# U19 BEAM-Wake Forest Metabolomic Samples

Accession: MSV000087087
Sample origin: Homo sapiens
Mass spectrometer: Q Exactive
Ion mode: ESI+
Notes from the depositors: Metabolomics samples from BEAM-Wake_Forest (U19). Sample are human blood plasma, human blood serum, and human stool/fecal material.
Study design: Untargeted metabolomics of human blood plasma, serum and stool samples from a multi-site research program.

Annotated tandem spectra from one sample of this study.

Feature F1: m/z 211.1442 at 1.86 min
> m_z=84.0809 ab=5 id=C5H10N+
> m_z=93.0699 ab=3 id=C7H9+
> m_z=99.0441 ab=4 id=C5H7O2+
> m_z=105.0336 ab=11 id=C7H5O+
> m_z=107.0855 ab=4 id=C8H11+
> m_z=135.0807 ab=4 id=C9H11O+
> m_z=149.0599 ab=25
> m_z=153.0912 ab=7 id=C9H13O2+
> m_z=165.1387 ab=9 id=C10H17N2+
> m_z=167.0704 ab=20
> m_z=187.9167 ab=3
> m_z=188.9252 ab=4
> m_z=193.0861 ab=5
> m_z=193.0976 ab=5
> m_z=193.1340 ab=72 id=C11H17N2O+
> m_z=193.9305 ab=8
> m_z=194.1376 ab=8
> m_z=211.1443 ab=100 id=C11H19N2O2+ (precursor)
Call: Ion formula C11H19N2O2+; adduct and structure open. Confidence 0.94.

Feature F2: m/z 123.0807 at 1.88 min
> m_z=56.9653 ab=8
> m_z=67.0546 ab=25 id=C5H7+
> m_z=70.0129 ab=16
> m_z=79.0181 ab=37 id=C5H3O+
> m_z=79.0544 ab=30 id=C6H7+
> m_z=80.0496 ab=5
> m_z=81.0700 ab=23 id=C6H9+
> m_z=88.0231 ab=9
> m_z=93.0699 ab=7 id=C7H9+
> m_z=95.0492 ab=12 id=C6H7O+
> m_z=95.0856 ab=42 id=C7H11+
> m_z=96.0445 ab=12
> m_z=96.0809 ab=11
> m_z=97.0648 ab=10 id=C6H9O+
> m_z=100.0243 ab=6
> m_z=105.0700 ab=13 id=C8H9+
> m_z=112.0395 ab=5
> m_z=123.0806 ab=100 id=C8H11O+ (precursor)
Call: Ion formula C8H11O+; adduct and structure open. Confidence 1.00.

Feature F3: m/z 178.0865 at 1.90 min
> m_z=73.0287 ab=7 id=C3H5O2+
> m_z=81.0700 ab=3 id=C6H9+
> m_z=85.0285 ab=9 id=C4H5O2+
> m_z=105.0700 ab=3 id=C8H9+
> m_z=121.0650 ab=5 id=C8H9O+
> m_z=127.0393 ab=4
> m_z=131.9746 ab=5
> m_z=132.0811 ab=10 id=C9H10N+
> m_z=133.1015 ab=5
> m_z=134.0968 ab=14 id=C9H12N+
> m_z=137.0601 ab=4 id=C8H9O2+
> m_z=137.0965 ab=4
> m_z=154.9419 ab=4
> m_z=160.0757 ab=51 id=C10H10NO+
> m_z=161.0790 ab=7
> m_z=161.0959 ab=3
> m_z=172.9525 ab=6
> m_z=178.0865 ab=100 id=C10H12NO2+ (precursor)
Call: Tentative composition C10H12NO2+. Confidence 0.81.

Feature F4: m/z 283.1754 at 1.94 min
> m_z=89.0598 ab=100 id=C4H9O2+
> m_z=90.0631 ab=4
> m_z=133.0863 ab=43 id=C6H13O3+
> m_z=177.1124 ab=6 id=C8H17O4+
> m_z=239.1491 ab=5 id=C10H23O6+
> m_z=283.1767 ab=6 id=C12H27O7+ (precursor)
Call: Tentative: Hexaethylene glycol (C12H26O7, [M+H]+), OCCOCCOCCOCCOCCOCCO, or a close isomer.

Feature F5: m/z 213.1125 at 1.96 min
> m_z=71.0495 ab=24 id=C4H7O+
> m_z=81.0701 ab=30 id=C6H9+
> m_z=85.0649 ab=24 id=C5H9O+
> m_z=93.0700 ab=38 id=C7H9+
> m_z=95.0492 ab=55 id=C6H7O+
> m_z=95.0855 ab=46 id=C7H11+
> m_z=99.0442 ab=28 id=C5H7O2+
> m_z=107.0856 ab=46 id=C8H11+
> m_z=109.0650 ab=43 id=C7H9O+
> m_z=111.0806 ab=32 id=C7H11O+
> m_z=125.0964 ab=26 id=C8H13O+
> m_z=135.0808 ab=70 id=C9H11O+
> m_z=149.0962 ab=37 id=C10H13O+
> m_z=153.0912 ab=100 id=C9H13O2+
> m_z=155.0704 ab=33 id=C8H11O3+
> m_z=167.1068 ab=35 id=C10H15O2+
> m_z=195.1021 ab=48 id=C11H15O3+
> m_z=197.0450 ab=24
Call: Formula only (level 4): ion C11H17O4+; adduct uncertain.

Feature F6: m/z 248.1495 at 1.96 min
> m_z=72.0810 ab=8
> m_z=81.0700 ab=13 id=C6H9+
> m_z=85.0649 ab=9 id=C5H9O+
> m_z=109.0650 ab=9 id=C7H9O+
> m_z=111.0806 ab=19 id=C7H11O+
> m_z=122.0272 ab=19
> m_z=135.0808 ab=10 id=C9H11O+
> m_z=149.0962 ab=9 id=C10H13O+
> m_z=151.0755 ab=9 id=C9H11O2+
> m_z=153.0911 ab=100 id=C9H13O2+
> m_z=154.0945 ab=12
> m_z=155.1067 ab=9 id=C9H15O2+
> m_z=167.1067 ab=13 id=C10H15O2+
> m_z=177.0914 ab=10 id=C11H13O2+
> m_z=195.1020 ab=35 id=C11H15O3+
> m_z=197.1177 ab=13
> m_z=213.1123 ab=75 id=C11H17O4+
> m_z=214.1160 ab=8
Call: C11H22NO5+; most likely C11H18O5 as [M+NH4]+. No structure assigned. Confidence 0.94.

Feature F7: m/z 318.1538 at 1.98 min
> m_z=68.0498 ab=13 id=C4H6N+
> m_z=70.0654 ab=13 id=C4H8N+
> m_z=84.0445 ab=32 id=C4H6NO+
> m_z=84.0808 ab=11 id=C5H10N+
> m_z=86.0965 ab=25 id=C5H12N+
> m_z=112.0394 ab=12 id=C5H6NO2+
> m_z=114.0551 ab=28 id=C5H8NO2+
> m_z=116.0708 ab=15 id=C5H10NO2+
> m_z=128.0709 ab=12 id=C6H10NO2+
> m_z=156.0656 ab=28 id=C7H10NO3+
> m_z=158.0448 ab=100 id=C6H8NO4+
> m_z=173.1286 ab=54
> m_z=186.0400 ab=73 id=C7H8NO5+
> m_z=200.1035 ab=10
> m_z=204.0505 ab=71 id=C7H10NO6+
> m_z=261.1310 ab=17
> m_z=272.1490 ab=16 id=C13H22NO5+
> m_z=318.1542 ab=11 id=C14H24NO7+ (precursor)
Call: C14H24NO7+; most likely C14H23NO7 as [M+H]+. No structure assigned. Confidence 0.96.

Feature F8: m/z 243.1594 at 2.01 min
> m_z=81.0700 ab=13 id=C6H9+
> m_z=84.0809 ab=25
> m_z=85.0649 ab=26 id=C5H9O+
> m_z=86.0965 ab=27
> m_z=95.0491 ab=36 id=C6H7O+
> m_z=99.0441 ab=22 id=C5H7O2+
> m_z=99.0805 ab=16 id=C6H11O+
> m_z=107.0856 ab=27 id=C8H11+
> m_z=109.0649 ab=100 id=C7H9O+
> m_z=113.0598 ab=13 id=C6H9O2+
> m_z=123.0806 ab=22 id=C8H11O+
> m_z=125.0963 ab=22 id=C8H13O+
> m_z=143.1069 ab=24 id=C8H15O2+
> m_z=149.0962 ab=46 id=C10H13O+
> m_z=153.0911 ab=19 id=C9H13O2+
> m_z=165.0912 ab=12 id=C10H13O2+
> m_z=167.1068 ab=35 id=C10H15O2+
> m_z=207.1383 ab=29 id=C13H19O2+
Call: Ion C13H23O4+; neutral C13H22O4, RDBE 3; structure open.

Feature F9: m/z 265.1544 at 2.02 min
> m_z=69.0702 ab=20 id=C5H9+
> m_z=70.0655 ab=39 id=C4H8N+
> m_z=72.0811 ab=19 id=C4H10N+
> m_z=80.0497 ab=41 id=C5H6N+
> m_z=84.0810 ab=31 id=C5H10N+
> m_z=86.0602 ab=30 id=C4H8NO+
> m_z=86.0965 ab=57 id=C5H12N+
> m_z=97.0650 ab=17 id=C6H9O+
> m_z=99.0441 ab=16 id=C5H7O2+
> m_z=116.0708 ab=60 id=C5H10NO2+
> m_z=120.0810 ab=30 id=C8H10N+
> m_z=123.0443 ab=66 id=C7H7O2+
> m_z=129.1390 ab=23 id=C7H17N2+
> m_z=209.1173 ab=23 id=C12H17O3+
> m_z=222.1125 ab=29 id=C12H16NO3+
> m_z=248.1281 ab=35 id=C14H18NO3+
> m_z=249.1487 ab=19
> m_z=265.1546 ab=100 id=C14H21N2O3+ (precursor)
Call: Ion formula C14H21N2O3+; adduct and structure open. Confidence 0.96.

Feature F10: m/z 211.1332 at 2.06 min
> m_z=71.0494 ab=10 id=C4H7O+
> m_z=93.0699 ab=8 id=C7H9+
> m_z=95.0492 ab=50 id=C6H7O+
> m_z=95.0856 ab=6 id=C7H11+
> m_z=99.0441 ab=100 id=C5H7O2+
> m_z=100.0475 ab=6
> m_z=105.0336 ab=6 id=C7H5O+
> m_z=107.0857 ab=8 id=C8H11+
> m_z=109.0650 ab=26 id=C7H9O+
> m_z=133.1015 ab=8 id=C10H13+
> m_z=135.0807 ab=19 id=C9H11O+
> m_z=140.0471 ab=6
> m_z=149.0599 ab=12 id=C9H9O2+
> m_z=151.1119 ab=10 id=C10H15O+
> m_z=153.0911 ab=18 id=C9H13O2+
> m_z=155.0704 ab=8 id=C8H11O3+
> m_z=163.0389 ab=6
> m_z=169.1224 ab=23 id=C10H17O2+
Call: Ion formula C12H19O3+; adduct and structure open. Confidence 1.00.

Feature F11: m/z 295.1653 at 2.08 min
> m_z=55.0547 ab=6 id=C4H7+
> m_z=72.0811 ab=1 id=C4H10N+
> m_z=83.0493 ab=3 id=C5H7O+
> m_z=84.0809 ab=1 id=C5H10N+
> m_z=86.0965 ab=2 id=C5H12N+
> m_z=95.0604 ab=2 id=C5H7N2+
> m_z=96.0444 ab=2 id=C5H6NO+
> m_z=101.0598 ab=9 id=C5H9O2+
> m_z=116.0708 ab=1 id=C5H10NO2+
> m_z=133.0763 ab=3 id=C8H9N2+
> m_z=136.0761 ab=10 id=C8H10NO+
> m_z=139.0393 ab=1 id=C7H7O3+
> m_z=177.1024 ab=2 id=C10H13N2O+
> m_z=181.0497 ab=1 id=C9H9O4+
> m_z=195.1133 ab=28 id=C10H15N2O2+
> m_z=196.1168 ab=4
> m_z=295.1653 ab=100 id=C15H23N2O4+ (precursor)
Call: Ion formula C15H23N2O4+; adduct and structure open. Confidence 1.00.

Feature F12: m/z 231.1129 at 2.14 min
> m_z=74.0239 ab=6 id=C2H4NO2+
> m_z=118.0500 ab=12
> m_z=130.0654 ab=16 id=C9H8N+ indolylmethyl (quinolinium)
> m_z=144.0810 ab=8 id=C10H10N+
> m_z=146.0602 ab=10 id=C9H8NO+
> m_z=154.0652 ab=6 id=C11H8N+
> m_z=158.0964 ab=100 id=C11H12N+
> m_z=159.0997 ab=13
> m_z=168.0808 ab=17 id=C12H10N+
> m_z=188.0709 ab=29 id=C11H10NO2+
> m_z=214.0864 ab=27 id=C13H12NO2+
> m_z=215.0898 ab=5
> m_z=231.1127 ab=16 id=C13H15N2O2+ (precursor)
Call: Neutral formula C13H14N2O2 ([M+H]+); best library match Tetrahydroharman-3-carboxylic acid, SMILES CC1NC(C(=O)O)Cc2c1[nH]c1ccccc21. Stereochemistry is not determined.
